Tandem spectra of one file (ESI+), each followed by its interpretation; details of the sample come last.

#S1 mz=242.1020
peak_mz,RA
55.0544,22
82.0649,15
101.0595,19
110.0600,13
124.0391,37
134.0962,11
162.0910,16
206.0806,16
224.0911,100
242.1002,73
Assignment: Unassigned. Eluted at 70 s.

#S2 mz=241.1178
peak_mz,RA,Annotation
82.0650,36,C5H8N+ (C6H9NO4 lost)
84.0805,10,C5H10N+ (C6H7NO4 lost)
109.0759,29,C6H9N2+ (C5H8O4 lost)
110.0599,100,C6H8NO+ (C5H9NO3 lost)
127.0864,61,C6H11N2O+ (C5H6O3 lost)
151.0863,18,C8H11N2O+ (C3H6O3 lost)
152.0703,25,C8H10NO2+ (C3H7NO2 lost)
169.0970,23,C8H13N2O2+ (C3H4O2 lost)
199.1072,26,C9H15N2O3+ (C2H2O lost)
241.1182,38,precursor
Assignment: Ion formula C11H17N2O4+; adduct and structure open. Eluted at 71 s.

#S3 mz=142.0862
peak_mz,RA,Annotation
56.9424,14,
70.0650,10,C4H8N+ (C3H4O2 lost)
72.0807,10,C4H10N+ (C3H2O2 lost)
72.9370,10,
86.0598,13,C4H8NO+ (C3H4O lost)
96.0806,8,C6H10N+ (CH2O2 lost)
98.0599,60,C5H8NO+ (C2H4O lost)
113.9635,14,
131.9740,11,
142.0862,100,precursor
Assignment: Ion formula C7H12NO2+; adduct and structure open. Eluted at 71 s.

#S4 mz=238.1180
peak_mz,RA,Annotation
70.0651,7,C4H8N+ (C7H8N2O3 lost)
81.0446,28,C4H5N2+ (C7H11NO3 lost)
95.0602,15,C5H7N2+ (C6H9NO3 lost)
116.0704,13,C5H10NO2+ (C6H6N2O lost)
123.0551,100,C6H7N2O+ (C5H9NO2 lost)
141.0656,6,C6H9N2O2+ (C5H7NO lost)
238.1199,27,precursor
Assignment: Likely formula C11H15N3O3 ([M+H]+, ion C11H16N3O3+). Likely class: Carboxylic acids and derivatives. Eluted at 71 s.
Structure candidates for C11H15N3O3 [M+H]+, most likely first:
- O=C(O)C1CCCN1C(=O)CCc1c[nH]cn1 (in silico): 0.21
- none of these: 0.79

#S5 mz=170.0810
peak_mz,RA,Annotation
83.0490,21,C5H7O+ (C3H5NO2 lost)
84.0443,50,C4H6NO+ (C4H6O2 lost)
96.0806,29,C6H10N+ (C2H2O3 lost)
110.0599,17,C6H8NO+ (C2H4O2 lost)
111.0439,30,C6H7O2+ (C2H5NO lost)
124.0756,32,C7H10NO+ (CH2O2 lost)
126.0548,32,C6H8NO2+ (C2H4O lost)
128.0704,37,C6H10NO2+ (C2H2O lost)
152.0704,22,C8H10NO2+ (H2O lost)
170.0809,100,precursor
Assignment: Ion formula C8H12NO3+; adduct and structure open. May be an in-source fragment. Eluted at 72 s.

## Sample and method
Organism: Mus musculus
Mass spectrometer: Q Exactive
Extract: 70% methanol
Material: feces
Title: BAAT knockout mouse metabolome
Accession: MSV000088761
